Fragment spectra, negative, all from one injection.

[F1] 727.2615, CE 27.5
149.025|166 C8H5O3-;
160.053|203 C10H8O2-•;
164.048|208 C9H8O3-•;
175.004|280;
175.040|79 C10H7O3-;
175.077|176 C11H11O2-;
178.063|92;
190.027|743 C10H6O4-•;
205.051|831 C11H9O4-;
223.061|237 C11H11O5-;
329.140|336 C19H21O5-;
367.103|999 C17H19O9-;
697.250|171 C36H41O14-;
727.262|309 precursor
Assignment: Likely formula C37H44O15 ([M-H]-, ion C37H43O15-).
Possible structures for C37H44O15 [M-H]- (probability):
COc1cc(C2OCC(Cc3ccc(OC4OC(COC(=O)C=Cc5cc(OC)c(O)c(OC)c5)C(O)C(O)C4O)c(OC)c3)C2CO)ccc1O (in silico) (0.11)
other (0.89)

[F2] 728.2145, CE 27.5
65.003|135 C4HO-;
136.988|184;
164.983|153;
171.045|111;
241.051|407;
242.082|117;
269.046|999;
270.077|200;
310.109|214;
333.076|108;
458.162|100;
604.164|212;
692.196|164 C29H29F3N7O10-;
710.206|210 C29H31F3N7O11-
Assignment: Ion C29H33F3N7O12-; neutral C29H34F3N7O12, RDBE 15; structure open.

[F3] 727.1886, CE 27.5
59.014|25;
91.019|57;
108.022|36;
123.045|113 C7H7O2-;
145.030|24;
167.035|124 C8H7O4-;
173.024|110;
189.019|142;
247.077|65 C17H11O2-;
291.067|212 C18H11O4-;
301.051|59;
319.061|418 C19H11O5-;
439.104|999 C23H19O9-;
440.107|58
Assignment: Likely formula C35H36O17 ([M-H]-, ion C35H35O17-).
Possible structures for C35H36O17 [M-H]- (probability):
COc1cc(C(=O)OC2C(c3c(O)c(C4OC(CO)C(O)C(O)C4O)c(O)c4c(=O)cc(-c5ccccc5)oc34)OC(CO)C(O)C2O)ccc1O (in silico) (0.09)
COc1cc(C(=O)OC2C(c3c(O)c(C4OC(CO)C(O)C(O)C4O)c4oc(-c5ccccc5)cc(=O)c4c3O)OC(CO)C(O)C2O)ccc1O (in silico) (0.04)
other (0.87)

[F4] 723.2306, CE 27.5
175.004|207;
190.027|460 C10H6O4-•;
205.051|379 C11H9O4-;
279.066|288 C17H11O4-;
291.067|133 C18H11O4-;
295.061|340 C17H11O5-;
306.090|141 C19H14O4-•;
307.062|500 C18H11O5-;
310.085|319 C18H14O5-•;
322.085|241 C19H14O5-•;
325.108|724 C19H17O5-;
337.108|999 C20H17O5-;
367.104|377 C17H19O9-;
723.229|282 precursor
Assignment: Likely formula C37H40O15 ([M-H]-, ion C37H39O15-).

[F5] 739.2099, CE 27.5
96.960|61;
145.030|44 C9H5O2-;
267.067|50 C16H11O4-;
279.066|50 C17H11O4-;
280.075|54;
281.082|385 C17H13O4-;
309.078|138 C18H13O5-;
337.072|665 C19H13O6-;
349.071|60 C20H13O6-;
367.082|346 C20H15O7-;
379.082|49 C21H15O7-;
457.114|122 C23H21O10-;
619.170|46;
739.210|999 precursor
Assignment: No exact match. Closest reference: 5,7-dihydroxy-2-phenyl-6,8-bis[3,4,5-trihydroxy-6-(hydroxymethyl)oxan-2-yl]chromen-4-one, O=c1cc(-c2ccccc2)oc2c(C3OC(CO)C(O)C(O)C3O)c(O)c(C3OC(CO)C(O)C(O)C3O)c(O)c12 ([M-H]- 577.1563), shifted by +162.0528 (+C6H10O5). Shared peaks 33, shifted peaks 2. Ion C33H39O19-, neutral C33H40O19.

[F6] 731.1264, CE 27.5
65.003|39 C4HO-;
151.004|107;
199.040|39 C12H7O3-;
227.035|106 C13H7O4-;
253.047|40;
255.030|298;
297.041|37 C16H9O6-;
335.057|49 C19H11O6-;
363.051|59 C20H11O7-;
406.033|43;
407.041|376 C21H11O9-;
417.063|91 C23H13O8-;
569.073|196 C30H17O12-;
731.127|999 precursor
Assignment: Likely formula C36H28O17 ([M-H]-, ion C36H27O17-).

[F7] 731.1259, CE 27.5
65.003|65 C4HO-;
107.014|79;
117.035|73 C8H5O-;
151.004|262;
227.035|110 C13H7O4-;
255.030|167;
279.030|86;
297.041|111 C16H9O6-;
313.057|143 C13H13O9-;
417.062|999 C23H13O8-;
418.066|71;
443.041|118;
569.073|193 C30H17O12-;
731.126|252 precursor
Assignment: Likely formula C36H28O17 ([M-H]-, ion C36H27O17-).

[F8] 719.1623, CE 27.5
71.014|29;
85.030|66 C4H5O2-;
95.014|30;
99.009|106 C4H3O3-;
111.009|58 C5H3O3-;
113.025|118 C5H5O3-;
119.050|27;
123.009|39;
139.004|69;
141.020|999 C6H5O4-;
175.025|41 C6H7O6-;
255.066|242 C15H11O4-;
287.056|524 C15H11O6-;
431.097|31
Assignment: Likely formula C36H32O16 ([M-H]-, ion C36H31O16-).

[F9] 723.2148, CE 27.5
59.014|41 C2H3O2-;
71.014|29;
119.050|29;
121.030|108 C7H5O2-;
147.045|37;
149.025|582 C8H5O3-;
164.048|475 C9H8O3-•;
179.071|37;
190.027|100 C10H6O4-•;
205.051|192 C11H9O4-;
208.038|49;
223.061|999 C11H11O5-;
473.166|35;
679.223|38
Assignment: Likely formula C33H40O18 ([M-H]-, ion C33H39O18-).

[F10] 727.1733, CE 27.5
190.027|320 C10H6O4-•;
191.035|999 C10H7O4-;
211.040|139 C13H7O3-;
213.019|447;
214.027|279;
215.034|93 C12H7O4-;
217.014|106;
256.038|290 C14H8O5-•;
257.046|682 C14H9O5-;
275.056|143 C14H11O6-;
395.098|508 C18H19O10-;
461.109|832 C22H21O11-;
479.120|690 C22H23O12-;
683.184|151 C30H35O18-
Assignment: Ion formula probably C31H35O20-.

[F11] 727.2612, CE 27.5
149.025|208 C8H5O3-;
159.045|89 C10H7O2-;
160.053|257 C10H8O2-•;
164.048|228 C9H8O3-•;
175.004|328;
175.076|210 C11H11O2-;
178.064|111 C10H10O3-•;
190.027|901 C10H6O4-•;
205.051|852 C11H9O4-;
223.061|236 C11H11O5-;
285.040|166 C15H9O6-;
329.140|366 C19H21O5-;
367.103|999 C17H19O9-;
727.263|474 precursor
Assignment: Likely formula C37H44O15 ([M-H]-, ion C37H43O15-).
Possible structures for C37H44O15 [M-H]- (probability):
COc1cc(C2OCC(Cc3ccc(OC4OC(COC(=O)C=Cc5cc(OC)c(O)c(OC)c5)C(O)C(O)C4O)c(OC)c3)C2CO)ccc1O (in silico) (0.11)
other (0.89)

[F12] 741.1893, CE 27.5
190.027|397 C10H6O4-•;
191.035|999 C10H7O4-;
213.020|253;
214.027|219;
215.035|751 C12H7O4-;
233.046|231 C12H9O5-;
239.035|169;
283.025|174;
315.051|192 C16H11O7-;
395.099|768 C18H19O10-;
419.099|195 C20H19O10-;
505.100|400 C23H21O13-;
519.114|344 C24H23O13-;
537.126|225 C24H25O14-
Assignment: The ion is C32H37O20-.

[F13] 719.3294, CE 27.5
59.014|226 C2H3O2-;
71.014|231 C3H3O2-;
96.960|194;
113.025|126 C5H5O3-;
121.030|150 C7H5O2-;
149.025|988 C8H5O3-;
164.048|740 C9H8O3-•;
175.004|208;
190.027|528 C10H6O4-•;
205.051|545 C11H9O4-;
223.061|877 C11H11O5-;
513.273|196 C26H41O10-;
675.339|289 C36H51O12-;
719.330|999 precursor
Assignment: Likely formula C37H52O14 ([M-H]-, ion C37H51O14-).

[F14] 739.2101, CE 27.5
267.066|51 C16H11O4-;
279.067|51 C17H11O4-;
280.075|61;
281.082|368 C17H13O4-;
295.061|53 C17H11O5-;
307.061|48 C18H11O5-;
309.077|154 C18H13O5-;
335.023|46;
337.072|714 C19H13O6-;
349.072|76 C20H13O6-;
367.083|374 C20H15O7-;
457.114|192 C23H21O10-;
487.124|67;
739.210|999 precursor
Assignment: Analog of 5,7-dihydroxy-2-phenyl-6,8-bis[3,4,5-trihydroxy-6-(hydroxymethyl)oxan-2-yl]chromen-4-one (O=c1cc(-c2ccccc2)oc2c(C3OC(CO)C(O)C(O)C3O)c(O)c(C3OC(CO)C(O)C(O)C3O)c(O)c12); mass difference +162.0528, +C6H10O5. (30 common, 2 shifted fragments) Formula C33H40O19, [M-H]-. Treat the relationship as a lead only.

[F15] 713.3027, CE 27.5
59.014|172 C2H3O2-;
273.185|58;
301.181|54 C19H25O3-;
317.176|94 C19H25O4-;
329.176|73 C20H25O4-;
347.187|999 C20H27O5-;
348.190|66;
389.198|68 C22H29O6-;
491.229|509 C26H35O9-;
509.240|528 C26H37O10-;
551.250|400 C28H39O11-;
653.279|74;
671.292|165 C32H47O15-;
713.304|650 precursor
Assignment: Likely formula C34H50O16 ([M-H]-, ion C34H49O16-).

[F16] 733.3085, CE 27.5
59.014|184 C2H3O2-;
61.988|97;
149.025|227 C8H5O3-;
164.048|186 C9H8O3-•;
175.004|195;
176.012|145;
190.027|603 C10H6O4-•;
191.035|170 C10H7O4-;
205.051|519 C11H9O4-;
223.061|127 C11H11O5-;
483.260|132 C25H39O9-;
597.237|112;
715.298|169 C37H47O14-;
733.308|999 precursor
Assignment: The ion is C37H49O15-.

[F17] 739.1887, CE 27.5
107.050|32;
134.038|97;
135.045|999 C8H7O2-;
136.049|31;
179.035|784 C9H7O4-;
281.083|75 C17H13O4-;
319.061|204 C19H11O5-;
337.072|142 C19H13O6-;
367.082|80 C20H15O7-;
439.104|42 C23H19O9-;
457.115|154 C23H21O10-;
577.156|542 C27H29O14-;
578.162|48;
678.500|72
Assignment: Likely formula C36H36O17 ([M-H]-, ion C36H35O17-). Class: Flavonoids.

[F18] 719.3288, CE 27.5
59.014|206 C2H3O2-;
71.014|163 C3H3O2-;
121.030|171 C7H5O2-;
149.025|854 C8H5O3-;
164.048|638 C9H8O3-•;
175.004|354;
190.027|999 C10H6O4-•;
205.051|967 C11H9O4-;
223.061|859 C11H11O5-;
265.072|157 C13H13O6-;
351.218|107 C20H31O5-;
513.271|195 C26H41O10-;
675.339|976 C36H51O12-;
719.330|450 precursor
Assignment: Likely formula C37H52O14 ([M-H]-, ion C37H51O14-). Class: Prenol lipids.

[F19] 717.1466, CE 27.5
65.003|105 C4HO-;
111.009|69 C5H3O3-;
124.017|84;
136.988|96;
152.012|80;
164.983|186;
173.061|84 C11H9O2-;
193.036|151 C6H9O7-;
241.051|85 C14H9O4-;
243.066|521 C14H11O4-;
253.051|197 C15H9O4-;
269.046|634 C15H9O5-;
271.061|999 C15H11O5-;
447.093|667 C21H19O11-
Assignment: The ion is C36H29O16-.

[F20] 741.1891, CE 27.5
133.030|314 C8H5O2-;
190.027|227 C10H6O4-•;
191.035|648 C10H7O4-;
213.019|168;
215.035|481 C12H7O4-;
268.038|194 C15H8O5-•;
269.046|399 C15H9O5-;
369.098|372 C20H17O7-;
370.106|351 C20H18O7-•;
371.114|999 C20H19O7-;
395.098|534 C18H19O10-;
505.099|245 C23H21O13-;
519.115|208 C24H23O13-;
537.127|149 C24H25O14-
Assignment: The ion is C32H37O20-.

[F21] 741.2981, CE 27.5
59.014|79 C2H3O2-;
229.124|44 C15H17O2-;
271.170|46 C18H23O2-;
285.185|49 C19H25O2-;
287.202|72 C19H27O2-;
313.181|65 C20H25O3-;
331.192|999 C20H27O4-;
332.195|73;
373.203|62 C22H29O5-;
493.245|528 C26H37O9-;
535.256|225 C28H39O10-;
537.214|57;
697.307|754 C34H49O15-;
698.310|96
Assignment: Likely formula C35H50O17 ([M-H]-, ion C35H49O17-).

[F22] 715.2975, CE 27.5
59.014|447 C2H3O2-;
122.061|211 C7H8NO-;
134.061|378 C8H8NO-;
285.125|217 C16H17N2O3-;
293.093|214 C17H13N2O3-;
295.109|129 C17H15N2O3-;
546.188|181 C29H28N3O8-;
560.204|276 C30H30N3O8-;
592.231|174 C31H34N3O9-;
607.257|257;
639.283|271 C36H39N4O7-;
683.273|999 C37H39N4O9-;
684.276|132;
715.299|157 precursor
Assignment: Likely formula C38H44N4O10 ([M-H]-, ion C38H43N4O10-).

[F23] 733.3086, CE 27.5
59.014|188 C2H3O2-;
121.030|167 C7H5O2-;
149.025|999 C8H5O3-;
164.048|749 C9H8O3-•;
175.004|269;
190.027|765 C10H6O4-•;
191.035|165 C10H7O4-;
205.051|624 C11H9O4-;
223.061|829 C11H11O5-;
483.262|211 C25H39O9-;
527.250|200 C26H39O11-;
645.329|174 C35H49O11-;
689.317|309 C36H49O13-;
733.308|933 precursor
Assignment: Likely formula C37H50O15 ([M-H]-, ion C37H49O15-).

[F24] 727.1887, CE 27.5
65.003|28;
91.019|111;
108.022|85;
123.045|228 C7H7O2-;
145.030|37;
152.012|58;
167.035|433 C8H7O4-;
173.025|90;
189.020|51;
291.066|66 C18H11O4-;
319.061|999 C19H11O5-;
320.065|59;
439.104|440 C23H19O9-;
440.107|37
Assignment: Likely formula C35H36O17 ([M-H]-, ion C35H35O17-).
Possible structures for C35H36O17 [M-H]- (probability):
COc1cc(C(=O)OC2C(c3c(O)c(C4OC(CO)C(O)C(O)C4O)c(O)c4c(=O)cc(-c5ccccc5)oc34)OC(CO)C(O)C2O)ccc1O (in silico) (0.09)
COc1cc(C(=O)OC2C(c3c(O)c(C4OC(CO)C(O)C(O)C4O)c4oc(-c5ccccc5)cc(=O)c4c3O)OC(CO)C(O)C2O)ccc1O (in silico) (0.04)
other (0.87)

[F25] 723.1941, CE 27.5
119.050|395 C8H7O-;
145.029|37;
163.040|444 C9H7O3-;
173.024|100;
189.020|51;
217.014|27;
291.067|68 C18H11O4-;
319.061|999 C19H11O5-;
320.065|35;
439.104|313 C23H19O9-;
577.157|55 C27H29O14-
Assignment: Likely formula C36H36O16 ([M-H]-, ion C36H35O16-).

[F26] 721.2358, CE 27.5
59.014|59 C2H3O2-;
113.025|20;
132.022|36;
133.030|476 C8H5O2-;
134.038|21;
135.045|81 C8H7O2-;
161.025|999 C9H5O3-;
162.028|24;
179.035|37;
679.227|31;
721.235|367 precursor
Assignment: Likely formula C34H42O17 ([M-H]-, ion C34H41O17-).

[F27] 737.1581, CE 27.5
59.014|196 C2H3O2-;
71.014|200 C3H3O2-;
75.009|91 C2H3O3-;
85.030|370 C4H5O2-;
95.014|117 C5H3O2-;
99.009|137 C4H3O3-;
113.025|766 C5H5O3-;
164.983|71;
175.025|273 C6H7O6-;
255.030|157;
283.025|816;
298.048|999 C16H10O6-•;
313.072|539 C17H13O6-;
517.135|787 C25H25O12-
Assignment: Likely formula C32H34O20 ([M-H]-, ion C32H33O20-).

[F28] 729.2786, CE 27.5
59.014|373 C2H3O2-;
120.082|228 C8H10N-;
122.061|387 C7H8NO-;
134.061|389 C8H8NO-;
279.114|236 C17H15N2O2-;
384.171|106 C21H24N2O5-•;
486.204|102 C28H28N3O5-;
530.194|201 C29H28N3O7-;
531.201|168 C26H31N2O10-;
562.221|201 C30H32N3O8-;
609.274|212;
653.262|999 C36H37N4O8-;
654.265|130;
685.287|212 C37H41N4O9-
Assignment: Likely formula C38H42N4O11 ([M-H]-, ion C38H41N4O11-). Class: Tetrapyrroles and derivatives.
Possible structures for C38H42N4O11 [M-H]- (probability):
C=CC1=C(C)C(Cc2[nH]c(C3c4[nH]c(Cc5[nH]c(C=O)c(C)c5CCOC(=O)CC(=O)O)c(C)c4C(=O)C3C(=O)OC)c(CCC(=O)O)c2C)NC1=O (in silico) (0.09)
COC(=O)C1C(=O)c2c([nH]c(Cc3[nH]c(C=O)c(C)c3CCOC(C)=O)c2C)C1c1[nH]c(CC2NC(=O)C(C=CC(=O)O)=C2C)c(C)c1CCC(=O)O (in silico) (0.04)
other (0.87)

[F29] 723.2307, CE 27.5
175.004|242;
190.027|544 C10H6O4-•;
205.051|465 C11H9O4-;
279.066|278 C17H11O4-;
291.067|151 C18H11O4-;
295.061|349 C17H11O5-;
306.090|160 C19H14O4-•;
307.061|517 C18H11O5-;
310.085|370 C18H14O5-•;
322.085|327 C19H14O5-•;
325.108|750 C19H17O5-;
337.108|999 C20H17O5-;
367.103|435 C17H19O9-;
723.229|351 precursor
Assignment: Likely formula C37H40O15 ([M-H]-, ion C37H39O15-).

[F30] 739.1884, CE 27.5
134.038|93;
135.045|999 C8H7O2-;
173.025|67;
179.035|780 C9H7O4-;
189.019|109;
281.081|84;
291.066|184 C18H11O4-;
319.061|297 C19H11O5-;
337.072|184 C19H13O6-;
367.082|94 C20H15O7-;
439.104|367 C23H19O9-;
457.114|55 C23H21O10-;
577.156|638 C27H29O14-;
578.161|70
Assignment: Likely formula C36H36O17 ([M-H]-, ion C36H35O17-). Class: Flavonoids.

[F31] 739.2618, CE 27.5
132.022|44;
133.030|76 C8H5O2-;
134.038|528 C8H6O2-•;
135.046|145 C8H7O2-;
149.061|52 C9H9O2-;
160.017|118;
161.025|75 C9H5O3-;
175.040|79 C10H7O3-;
178.027|40;
179.035|130 C9H7O4-;
193.051|240 C10H9O4-;
535.198|999 C30H31O9-;
536.200|75;
739.259|116 precursor
Assignment: Likely formula C38H44O15 ([M-H]-, ion C38H43O15-).

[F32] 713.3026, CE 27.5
59.014|782 C2H3O2-;
71.014|27;
285.187|28;
311.166|20;
329.176|999 C20H25O4-;
330.180|80;
371.186|41 C22H27O5-;
491.230|173 C26H35O9-;
492.236|20;
551.251|297 C28H39O11-;
552.256|41;
713.304|634 precursor
Assignment: Likely formula C34H50O16 ([M-H]-, ion C34H49O16-).

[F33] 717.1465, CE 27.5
59.014|398 C2H3O2-;
71.014|244 C3H3O2-;
72.993|346 C2HO3-;
73.029|127 C3H5O2-;
85.030|253 C4H5O2-;
89.025|145 C3H5O3-;
101.025|104 C4H5O3-;
103.004|146 C3H3O4-;
113.025|395 C5H5O3-;
131.035|126 C5H7O4-;
164.983|146;
193.035|999 C6H9O7-;
269.046|278 C15H9O5-;
523.103|104 C30H19O9-
Assignment: Likely formula C36H30O16 ([M-H]-, ion C36H29O16-).

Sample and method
Species named by the depositors: Scutellaria barbata
MS platform: Q Exactive
Study: Reference metabolome of Scutellaria barbata, several tissues, redundant spectra removed
